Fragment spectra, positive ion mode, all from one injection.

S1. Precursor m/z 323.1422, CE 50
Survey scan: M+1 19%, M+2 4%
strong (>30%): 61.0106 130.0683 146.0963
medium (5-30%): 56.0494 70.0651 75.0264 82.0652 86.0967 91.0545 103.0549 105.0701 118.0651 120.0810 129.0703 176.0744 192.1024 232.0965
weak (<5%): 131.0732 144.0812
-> Ion C16H23N2O3S+, likely [M+H]+ of C16H22N2O3S; structure open. Class: Carboxylic acids and derivatives. Eluted at 1.6 min.
Peak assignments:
  m/z 56.0494 C3H6N+
  m/z 61.0106 C2H5S+
  m/z 70.0651 C4H8N+
  m/z 75.0264 C3H7S+
  m/z 82.0652 C5H8N+
  m/z 86.0967 C5H12N+
  m/z 91.0545 C7H7+
  m/z 103.0549 C8H7+
  m/z 105.0701 C8H9+
  m/z 118.0651 C8H8N+
  m/z 120.0810 C8H10N+
  m/z 129.0703 C10H9+ (loss of C6H14N2O3S)
  m/z 130.0683 C6H12NS+ (loss of C10H11NO3)
  m/z 144.0812 C10H10N+ (loss of C6H13NO3S)
  m/z 146.0963 C10H12N+ (loss of C6H11NO3S)
  m/z 176.0744 C7H14NO2S+ (loss of C9H9NO)
  m/z 192.1024 C11H14NO2+ (loss of C5H9NOS)
  m/z 232.0965 C13H14NO3+ (loss of C3H9NS)

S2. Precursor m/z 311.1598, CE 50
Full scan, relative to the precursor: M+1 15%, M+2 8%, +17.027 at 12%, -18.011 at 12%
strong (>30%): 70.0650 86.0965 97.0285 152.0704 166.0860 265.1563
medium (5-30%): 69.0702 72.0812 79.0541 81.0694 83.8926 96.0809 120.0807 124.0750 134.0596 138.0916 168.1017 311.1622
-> Ion C15H23N2O5+, likely [M+H]+ of C15H22N2O5; structure open. Class: Carboxylic acids and derivatives. Eluted at 1.6 min.
Peak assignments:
  m/z 69.0702 C5H9+
  m/z 70.0650 C4H8N+
  m/z 72.0812 C4H10N+
  m/z 79.0541 C6H7+
  m/z 81.0694 C6H9+
  m/z 86.0965 C5H12N+
  m/z 96.0809 C6H10N+
  m/z 97.0285 C5H5O2+
  m/z 120.0807 C8H10N+ (loss of C7H13NO5)
  m/z 124.0750 C7H10NO+ (loss of C8H13NO4)
  m/z 134.0596 C8H8NO+ (loss of C7H15NO4)
  m/z 138.0916 C8H12NO+ (loss of C7H11NO4)
  m/z 152.0704 C8H10NO2+ (loss of C7H13NO3)
  m/z 166.0860 C9H12NO2+ (loss of C6H11NO3)
  m/z 168.1017 C9H14NO2+ (loss of C6H9NO3)
  m/z 311.1622 C15H23N2O5+ precursor

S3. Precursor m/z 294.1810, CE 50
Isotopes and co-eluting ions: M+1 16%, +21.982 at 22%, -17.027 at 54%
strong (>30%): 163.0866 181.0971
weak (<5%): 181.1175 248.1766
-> Ion C15H24N3O3+, likely [M+H]+ of C15H23N3O3; structure open. Eluted at 1.6 min.
Peak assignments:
  m/z 163.0866 C9H11N2O+ (loss of C6H13NO2)
  m/z 181.0971 C9H13N2O2+ (loss of C6H11NO)

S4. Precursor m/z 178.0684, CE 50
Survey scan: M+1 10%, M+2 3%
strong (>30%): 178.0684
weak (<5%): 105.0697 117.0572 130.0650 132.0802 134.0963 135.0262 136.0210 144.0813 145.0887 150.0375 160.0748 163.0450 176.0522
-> Ion formula C10H12NS+; adduct and structure open. Eluted at 1.6 min.
Peak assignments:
  m/z 105.0697 C8H9+ (loss of C2H3NS)
  m/z 117.0572 C8H7N+•
  m/z 130.0650 C9H8N+ (loss of CH4S)
  m/z 132.0802 C9H10N+ (loss of CH2S)
  m/z 134.0963 C9H12N+ (loss of CS)
  m/z 135.0262 C8H7S+ (loss of C2H5N)
  m/z 136.0210 C7H6NS+ (loss of C3H6)
  m/z 144.0813 C10H10N+ (loss of H2S)
  m/z 145.0887 C10H11N+•
  m/z 150.0375 C8H8NS+ (loss of C2H4)
  m/z 163.0450 C9H9NS+•
  m/z 178.0684 C10H12NS+ precursor

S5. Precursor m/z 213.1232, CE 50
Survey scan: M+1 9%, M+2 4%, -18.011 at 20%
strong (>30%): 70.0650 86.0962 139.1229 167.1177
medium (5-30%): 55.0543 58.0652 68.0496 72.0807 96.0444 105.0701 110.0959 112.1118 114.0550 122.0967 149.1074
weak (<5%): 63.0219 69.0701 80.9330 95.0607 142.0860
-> Ion formula C10H17N2O3+; adduct and structure open. Class: Carboxylic acids and derivatives. Eluted at 1.6 min.
Peak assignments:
  m/z 55.0543 C4H7+ (loss of C6H10N2O3)
  m/z 58.0652 C3H8N+ (loss of C7H9NO3)
  m/z 68.0496 C4H6N+ (loss of C6H11NO3)
  m/z 69.0701 C5H9+ (loss of C5H8N2O3)
  m/z 70.0650 C4H8N+ (loss of C6H9NO3)
  m/z 72.0807 C4H10N+ (loss of C6H7NO3)
  m/z 86.0962 C5H12N+ (loss of C5H5NO3)
  m/z 95.0607 C5H7N2+ (loss of C5H10O3)
  m/z 96.0444 C5H6NO+ (loss of C5H11NO2)
  m/z 105.0701 C8H9+ (loss of C2H8N2O3)
  m/z 110.0959 C7H12N+ (loss of C3H5NO3)
  m/z 112.1118 C7H14N+ (loss of C3H3NO3)
  m/z 114.0550 C5H8NO2+ (loss of C5H9NO)
  m/z 122.0967 C8H12N+ (loss of C2H5NO3)
  m/z 139.1229 C8H15N2+ (loss of C2H2O3)
  m/z 149.1074 C9H13N2+ (loss of CH2O2 + H2O)
  m/z 167.1177 C9H15N2O+ (loss of CH2O2)

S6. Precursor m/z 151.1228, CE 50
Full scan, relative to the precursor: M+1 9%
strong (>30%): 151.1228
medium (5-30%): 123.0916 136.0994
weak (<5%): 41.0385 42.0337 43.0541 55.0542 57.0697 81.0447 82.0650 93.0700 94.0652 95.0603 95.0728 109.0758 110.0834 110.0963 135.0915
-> Ion formula C9H15N2+; adduct and structure open. Eluted at 1.6 min.
Peak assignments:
  m/z 41.0385 C3H5+ (loss of C6H10N2)
  m/z 42.0337 C2H4N+ (loss of C7H11N)
  m/z 43.0541 C3H7+ (loss of C6H8N2)
  m/z 55.0542 C4H7+ (loss of C5H8N2)
  m/z 57.0697 C4H9+ (loss of C5H6N2)
  m/z 81.0447 C4H5N2+ (loss of C5H10)
  m/z 82.0650 C5H8N+ (loss of C4H7N)
  m/z 93.0700 C7H9+ (loss of C2H6N2)
  m/z 94.0652 C6H8N+ (loss of C3H7N)
  m/z 95.0603 C5H7N2+ (loss of C4H8)
  m/z 109.0758 C6H9N2+ (loss of C3H6)
  m/z 110.0963 C7H12N+ (loss of C2H3N)
  m/z 123.0916 C7H11N2+ (loss of C2H4)
  m/z 135.0915 C8H11N2+ (loss of CH4)
  m/z 136.0994 C8H12N2+•
  m/z 151.1228 C9H15N2+ precursor

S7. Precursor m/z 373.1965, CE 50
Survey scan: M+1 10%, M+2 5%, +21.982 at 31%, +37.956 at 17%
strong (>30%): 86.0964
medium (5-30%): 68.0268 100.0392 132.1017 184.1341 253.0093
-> Ion C17H29N2O7+, likely [M+H]+ of C17H28N2O7; structure open. Class: Carboxylic acids and derivatives. Eluted at 1.6 min.
Peak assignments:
  m/z 86.0964 C5H12N+
  m/z 100.0392 C4H6NO2+
  m/z 132.1017 C6H14NO2+

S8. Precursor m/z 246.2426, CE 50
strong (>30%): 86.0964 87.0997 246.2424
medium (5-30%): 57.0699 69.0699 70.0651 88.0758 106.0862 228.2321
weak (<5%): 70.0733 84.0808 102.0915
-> Ion formula C14H32NO2+; adduct and structure open. Class: Fatty Acyls. Eluted at 1.6 min.
Peak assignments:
  m/z 57.0699 C4H9+ (loss of C10H23NO2)
  m/z 69.0699 C5H9+ (loss of C9H23NO2)
  m/z 228.2321 C14H30NO+ (loss of H2O)
  m/z 246.2424 C14H32NO2+ precursor

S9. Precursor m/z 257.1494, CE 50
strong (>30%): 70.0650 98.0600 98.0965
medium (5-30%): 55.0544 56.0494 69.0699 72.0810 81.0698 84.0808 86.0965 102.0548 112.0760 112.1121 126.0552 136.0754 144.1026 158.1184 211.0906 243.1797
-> Ion formula C12H21N2O4+; adduct and structure open. Eluted at 1.6 min.
Peak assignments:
  m/z 55.0544 C4H7+
  m/z 56.0494 C3H6N+
  m/z 69.0699 C5H9+ (loss of C7H12N2O4)
  m/z 70.0650 C4H8N+ (loss of C8H13NO4)
  m/z 72.0810 C4H10N+ (loss of C8H11NO4)
  m/z 81.0698 C6H9+ (loss of C6H12N2O4)
  m/z 84.0808 C5H10N+ (loss of C7H11NO4)
  m/z 86.0965 C5H12N+ (loss of C7H9NO4)
  m/z 98.0600 C5H8NO+ (loss of C7H13NO3)
  m/z 98.0965 C6H12N+ (loss of C6H9NO4)
  m/z 102.0548 C4H8NO2+ (loss of C8H13NO2)
  m/z 112.0760 C6H10NO+ (loss of C6H11NO3)
  m/z 112.1121 C7H14N+ (loss of C5H7NO4)
  m/z 126.0552 C6H8NO2+ (loss of C6H13NO2)
  m/z 136.0754 C8H10NO+ (loss of C4H11NO3)
  m/z 144.1026 C7H14NO2+ (loss of C5H7NO2)
  m/z 158.1184 C8H16NO2+ (loss of C4H5NO2)

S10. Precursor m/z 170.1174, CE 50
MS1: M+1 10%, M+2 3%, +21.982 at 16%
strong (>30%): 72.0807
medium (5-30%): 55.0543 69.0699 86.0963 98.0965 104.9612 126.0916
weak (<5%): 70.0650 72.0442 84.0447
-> Ion formula C9H16NO2+; adduct and structure open. Eluted at 1.6 min.
Peak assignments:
  m/z 55.0543 C4H7+ (loss of C5H9NO2)
  m/z 69.0699 C5H9+ (loss of C4H7NO2)
  m/z 70.0650 C4H8N+ (loss of C5H8O2)
  m/z 72.0442 C3H6NO+ (loss of C6H10O)
  m/z 72.0807 C4H10N+ (loss of C5H6O2)
  m/z 84.0447 C4H6NO+ (loss of C5H10O)
  m/z 86.0963 C5H12N+ (loss of C4H4O2)
  m/z 98.0965 C6H12N+ (loss of C3H4O2)
  m/z 126.0916 C7H12NO+ (loss of C2H4O)

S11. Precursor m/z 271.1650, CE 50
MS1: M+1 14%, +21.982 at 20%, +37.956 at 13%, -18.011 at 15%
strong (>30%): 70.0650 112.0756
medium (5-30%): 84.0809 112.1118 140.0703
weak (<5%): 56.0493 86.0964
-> Ion C13H23N2O4+, likely [M+H]+ of C13H22N2O4; structure open. Eluted at 1.6 min.
Peak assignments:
  m/z 56.0493 C3H6N+
  m/z 70.0650 C4H8N+
  m/z 84.0809 C5H10N+ (loss of C8H13NO4)
  m/z 86.0964 C5H12N+ (loss of C8H11NO4)
  m/z 112.0756 C6H10NO+ (loss of C7H13NO3)
  m/z 112.1118 C7H14N+ (loss of C6H9NO4)
  m/z 140.0703 C7H10NO2+ (loss of C6H13NO2)

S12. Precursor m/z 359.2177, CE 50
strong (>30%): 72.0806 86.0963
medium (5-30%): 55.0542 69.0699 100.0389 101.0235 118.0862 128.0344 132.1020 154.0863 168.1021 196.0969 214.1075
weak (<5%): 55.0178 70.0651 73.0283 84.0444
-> Ion C17H31N2O6+, likely [M+H]+ of C17H30N2O6; structure open. Class: Carboxylic acids and derivatives. Eluted at 1.6 min.
Peak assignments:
  m/z 55.0178 C3H3O+
  m/z 55.0542 C4H7+
  m/z 69.0699 C5H9+
  m/z 70.0651 C4H8N+
  m/z 72.0806 C4H10N+
  m/z 73.0283 C3H5O2+
  m/z 84.0444 C4H6NO+
  m/z 86.0963 C5H12N+
  m/z 100.0389 C4H6NO2+
  m/z 101.0235 C4H5O3+
  m/z 118.0862 C5H12NO2+
  m/z 128.0344 C5H6NO3+
  m/z 132.1020 C6H14NO2+
  m/z 154.0863 C8H12NO2+
  m/z 168.1021 C9H14NO2+ (loss of C8H17NO4)
  m/z 196.0969 C10H14NO3+ (loss of C7H17NO3)
  m/z 214.1075 C10H16NO4+ (loss of C7H15NO2)

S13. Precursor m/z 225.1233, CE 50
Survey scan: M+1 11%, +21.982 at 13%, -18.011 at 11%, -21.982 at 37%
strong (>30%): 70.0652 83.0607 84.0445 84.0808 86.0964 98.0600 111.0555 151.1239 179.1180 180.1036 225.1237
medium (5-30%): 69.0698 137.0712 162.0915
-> Ion formula C11H17N2O3+; adduct and structure open. Class: Carboxylic acids and derivatives. Eluted at 1.6 min.
Peak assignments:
  m/z 69.0698 C5H9+ (loss of C6H8N2O3)
  m/z 70.0652 C4H8N+ (loss of C7H9NO3)
  m/z 83.0607 C4H7N2+ (loss of C7H10O3)
  m/z 84.0445 C4H6NO+ (loss of C7H11NO2)
  m/z 84.0808 C5H10N+ (loss of C6H7NO3)
  m/z 86.0964 C5H12N+ (loss of C6H5NO3)
  m/z 98.0600 C5H8NO+ (loss of C6H9NO2)
  m/z 111.0555 C5H7N2O+ (loss of C6H10O2)
  m/z 137.0712 C7H9N2O+ (loss of C4H8O2)
  m/z 162.0915 C10H12NO+ (loss of CH5NO2)
  m/z 179.1180 C10H15N2O+ (loss of CH2O2)
  m/z 225.1237 C11H17N2O3+ precursor

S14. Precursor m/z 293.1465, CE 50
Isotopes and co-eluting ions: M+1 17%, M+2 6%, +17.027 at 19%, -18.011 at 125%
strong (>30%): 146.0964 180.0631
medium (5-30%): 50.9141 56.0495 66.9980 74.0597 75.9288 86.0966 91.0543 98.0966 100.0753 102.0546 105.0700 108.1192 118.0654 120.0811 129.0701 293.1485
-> Ion C13H22N2NaO4+, likely [M+Na]+ of C13H22N2O4; structure open. Class: Carboxylic acids and derivatives. Another ion of the same compound would help confirm this. Eluted at 1.7 min.
Peak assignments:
  m/z 56.0495 C3H6N+
  m/z 74.0597 C3H8NO+
  m/z 86.0966 C5H12N+
  m/z 91.0543 C7H7+
  m/z 98.0966 C6H12N+ (loss of C7H10NNaO4)
  m/z 100.0753 C5H10NO+ (loss of C8H12NNaO3)
  m/z 102.0546 C4H8NO2+ (loss of C9H14NNaO2)
  m/z 105.0700 C8H9+ (loss of C5H13N2NaO4)
  m/z 118.0654 C8H8N+ (loss of C5H14NNaO4)
  m/z 120.0811 C8H10N+ (loss of C5H12NNaO4)
  m/z 129.0701 C10H9+ (loss of C3H13N2NaO4)
  m/z 146.0964 C10H12N+ (loss of C3H10NNaO4)
  m/z 180.0631 C7H11NNaO3+ (loss of C6H11NO)
  m/z 293.1485 C13H22N2NaO4+ precursor

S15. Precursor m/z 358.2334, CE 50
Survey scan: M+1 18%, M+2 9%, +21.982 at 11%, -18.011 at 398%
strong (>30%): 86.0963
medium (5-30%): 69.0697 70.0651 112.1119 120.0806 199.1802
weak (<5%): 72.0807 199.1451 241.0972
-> Ion C17H32N3O5+, likely [M+H]+ of C17H31N3O5; structure open. Eluted at 1.7 min.
Peak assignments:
  m/z 69.0697 C5H9+
  m/z 70.0651 C4H8N+
  m/z 86.0963 C5H12N+
  m/z 112.1119 C7H14N+
  m/z 120.0806 C8H10N+
  m/z 199.1802 C11H23N2O+ (loss of C6H9NO4)

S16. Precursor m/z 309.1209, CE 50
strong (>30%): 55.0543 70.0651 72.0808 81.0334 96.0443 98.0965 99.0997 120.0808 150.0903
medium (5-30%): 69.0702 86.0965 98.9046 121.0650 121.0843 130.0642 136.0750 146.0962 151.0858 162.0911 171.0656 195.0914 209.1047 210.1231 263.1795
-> Ion C13H22KN2O4+, likely [M+K]+ of C13H22N2O4; structure open. Another ion of the same compound would help confirm this. Eluted at 1.7 min.
Peak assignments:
  m/z 55.0543 C4H7+
  m/z 69.0702 C5H9+
  m/z 70.0651 C4H8N+
  m/z 72.0808 C4H10N+
  m/z 81.0334 C5H5O+
  m/z 86.0965 C5H12N+
  m/z 96.0443 C5H6NO+
  m/z 98.0965 C6H12N+
  m/z 120.0808 C8H10N+ (loss of C5H12KNO4)
  m/z 121.0650 C8H9O+ (loss of C5H13KN2O3)
  m/z 130.0642 C9H8N+ (loss of C4H14KNO4)
  m/z 136.0750 C8H10NO+ (loss of C5H12KNO3)
  m/z 146.0962 C10H12N+ (loss of C3H10KNO4)
  m/z 150.0903 C9H12NO+ (loss of C4H10KNO3)
  m/z 151.0858 C8H11N2O+ (loss of C5H11KO3)
  m/z 162.0911 C10H12NO+ (loss of C3H10KNO3)
  m/z 171.0656 C8H11O4+ (loss of C5H11KN2)
  m/z 209.1047 C9H18KN2O+ (loss of C4H4O3)

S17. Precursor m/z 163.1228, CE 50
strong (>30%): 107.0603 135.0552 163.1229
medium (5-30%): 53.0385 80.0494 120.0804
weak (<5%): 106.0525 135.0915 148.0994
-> Ion formula C10H15N2+; adduct and structure open. Eluted at 1.7 min.
Peak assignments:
  m/z 53.0385 C4H5+ (loss of C6H10N2)
  m/z 80.0494 C5H6N+ (loss of C5H9N)
  m/z 107.0603 C6H7N2+ (loss of C4H8)
  m/z 120.0804 C8H10N+ (loss of C2H5N)
  m/z 163.1229 C10H15N2+ precursor

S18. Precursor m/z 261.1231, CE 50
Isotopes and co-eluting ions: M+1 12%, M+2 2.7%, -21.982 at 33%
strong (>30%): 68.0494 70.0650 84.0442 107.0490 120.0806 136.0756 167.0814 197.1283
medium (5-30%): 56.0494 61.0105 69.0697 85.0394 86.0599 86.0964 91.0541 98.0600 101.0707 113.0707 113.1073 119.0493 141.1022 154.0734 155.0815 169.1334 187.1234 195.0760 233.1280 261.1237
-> Formula C14H16N2O3, ion [M+H]+. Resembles cyclo(tyrosyl-prolyl) (O=C1C(Cc2ccc(O)cc2)N=C(O)C2CCCN12) but not peak for peak; possibly an isomer. Class: Carboxylic acids and derivatives. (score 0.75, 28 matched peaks). Eluted at 1.7 min.
Peak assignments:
  m/z 56.0494 C3H6N+
  m/z 68.0494 C4H6N+ (loss of C10H11NO3)
  m/z 69.0697 C5H9+ (loss of C9H8N2O3)
  m/z 70.0650 C4H8N+ (loss of C10H9NO3)
  m/z 84.0442 C4H6NO+ (loss of C10H11NO2)
  m/z 85.0394 C3H5N2O+ (loss of C11H12O2)
  m/z 86.0599 C4H8NO+ (loss of C10H9NO2)
  m/z 86.0964 C5H12N+ (loss of C9H5NO3)
  m/z 91.0541 C7H7+ (loss of C7H10N2O3)
  m/z 98.0600 C5H8NO+ (loss of C9H9NO2)
  m/z 101.0707 C4H9N2O+ (loss of C10H8O2)
  m/z 107.0490 C7H7O+ (loss of C7H10N2O2)
  m/z 113.0707 C5H9N2O+ (loss of C9H8O2)
  m/z 113.1073 C6H13N2+ (loss of C8H4O3)
  m/z 119.0493 C8H7O+ (loss of C6H10N2O2)
  m/z 120.0806 C8H10N+ (loss of C6H7NO3)
  m/z 136.0756 C8H10NO+ (loss of C6H7NO2)
  m/z 141.1022 C7H13N2O+ (loss of C7H4O2)
  m/z 154.0734 C7H10N2O2+•
  m/z 261.1237 C14H17N2O3+ precursor

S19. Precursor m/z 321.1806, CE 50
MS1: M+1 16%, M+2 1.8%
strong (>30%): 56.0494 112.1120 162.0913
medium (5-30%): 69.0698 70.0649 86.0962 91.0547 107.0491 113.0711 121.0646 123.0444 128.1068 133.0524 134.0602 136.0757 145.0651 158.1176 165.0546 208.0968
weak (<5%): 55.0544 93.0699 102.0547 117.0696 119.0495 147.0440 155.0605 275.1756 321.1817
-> Ion C17H25N2O4+, likely [M+H]+ of C17H24N2O4; structure open. Class: Carboxylic acids and derivatives. Eluted at 1.7 min.
Peak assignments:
  m/z 55.0544 C4H7+
  m/z 56.0494 C3H6N+
  m/z 69.0698 C5H9+
  m/z 70.0649 C4H8N+
  m/z 86.0962 C5H12N+
  m/z 91.0547 C7H7+
  m/z 107.0491 C7H7O+
  m/z 112.1120 C7H14N+
  m/z 113.0711 C5H9N2O+
  m/z 119.0495 C8H7O+
  m/z 121.0646 C8H9O+
  m/z 123.0444 C7H7O2+ (loss of C10H18N2O2)
  m/z 128.1068 C7H14NO+ (loss of C10H11NO3)
  m/z 134.0602 C8H8NO+ (loss of C9H17NO3)
  m/z 136.0757 C8H10NO+ (loss of C9H15NO3)
  m/z 145.0651 C10H9O+ (loss of C7H16N2O3)
  m/z 147.0440 C9H7O2+ (loss of C8H18N2O2)
  m/z 158.1176 C8H16NO2+ (loss of C9H9NO2)
  m/z 162.0913 C10H12NO+ (loss of C7H13NO3)
  m/z 165.0546 C9H9O3+ (loss of C8H16N2O)
  m/z 208.0968 C11H14NO3+ (loss of C6H11NO)
  m/z 321.1817 C17H25N2O4+ precursor

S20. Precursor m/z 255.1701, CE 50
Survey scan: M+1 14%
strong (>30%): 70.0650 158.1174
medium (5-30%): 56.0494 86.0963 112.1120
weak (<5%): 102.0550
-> Ion C13H23N2O3+, likely [M+H]+ of C13H22N2O3; structure open. Class: Carboxylic acids and derivatives. Eluted at 1.7 min.
Peak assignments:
  m/z 56.0494 C3H6N+ (loss of C10H17NO3)
  m/z 70.0650 C4H8N+ (loss of C9H15NO3)
  m/z 86.0963 C5H12N+ (loss of C8H11NO3)
  m/z 102.0550 C4H8NO2+ (loss of C9H15NO)
  m/z 112.1120 C7H14N+ (loss of C6H9NO3)
  m/z 158.1174 C8H16NO2+ (loss of C5H7NO)

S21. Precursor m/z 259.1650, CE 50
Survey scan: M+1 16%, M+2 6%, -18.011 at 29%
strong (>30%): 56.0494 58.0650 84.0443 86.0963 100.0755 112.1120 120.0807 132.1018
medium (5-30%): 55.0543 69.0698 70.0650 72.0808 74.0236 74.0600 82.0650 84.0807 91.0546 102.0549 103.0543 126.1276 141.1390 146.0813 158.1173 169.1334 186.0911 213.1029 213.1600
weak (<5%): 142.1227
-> Ion formula C12H23N2O4+; adduct and structure open. Class: Carboxylic acids and derivatives. Eluted at 1.7 min.
Peak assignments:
  m/z 55.0543 C4H7+
  m/z 56.0494 C3H6N+
  m/z 58.0650 C3H8N+
  m/z 69.0698 C5H9+ (loss of C7H14N2O4)
  m/z 70.0650 C4H8N+ (loss of C8H15NO4)
  m/z 72.0808 C4H10N+ (loss of C8H13NO4)
  m/z 74.0236 C2H4NO2+ (loss of C10H19NO2)
  m/z 74.0600 C3H8NO+ (loss of C9H15NO3)
  m/z 82.0650 C5H8N+ (loss of C7H15NO4)
  m/z 84.0443 C4H6NO+ (loss of C8H17NO3)
  m/z 84.0807 C5H10N+ (loss of C7H13NO4)
  m/z 86.0963 C5H12N+ (loss of C7H11NO4)
  m/z 91.0546 C7H7+ (loss of C5H16N2O4)
  m/z 100.0755 C5H10NO+ (loss of C7H13NO3)
  m/z 102.0549 C4H8NO2+ (loss of C8H15NO2)
  m/z 103.0543 C8H7+ (loss of C4H16N2O4)
  m/z 112.1120 C7H14N+ (loss of C5H9NO4)
  m/z 120.0807 C8H10N+ (loss of C4H13NO4)
  m/z 126.1276 C8H16N+ (loss of C4H7NO4)
  m/z 132.1018 C6H14NO2+ (loss of C6H9NO2)
  m/z 141.1390 C8H17N2+ (loss of C4H6O4)
  m/z 142.1227 C8H16NO+ (loss of C4H7NO3)
  m/z 146.0813 C6H12NO3+ (loss of C6H11NO)
  m/z 158.1173 C8H16NO2+ (loss of C4H7NO2)
  m/z 169.1334 C9H17N2O+ (loss of C3H6O3)
  m/z 213.1600 C11H21N2O2+ (loss of CH2O2)

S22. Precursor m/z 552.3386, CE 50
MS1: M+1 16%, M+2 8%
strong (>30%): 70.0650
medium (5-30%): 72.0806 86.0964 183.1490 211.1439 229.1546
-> Ion formula C27H46N5O7+; adduct and structure open. Eluted at 1.7 min.
Peak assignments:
  m/z 70.0650 C4H8N+
  m/z 72.0806 C4H10N+
  m/z 86.0964 C5H12N+
  m/z 183.1490 C10H19N2O+
  m/z 211.1439 C11H19N2O2+
  m/z 229.1546 C11H21N2O3+

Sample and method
Organism or sample type: Escherichia coli
Mass spectrometer: Thermo Orbitrap Exploris 240
This injection: material: culture supernatant; strain: clinical isolate; dose: 4x MIC; time: 4 h
Title: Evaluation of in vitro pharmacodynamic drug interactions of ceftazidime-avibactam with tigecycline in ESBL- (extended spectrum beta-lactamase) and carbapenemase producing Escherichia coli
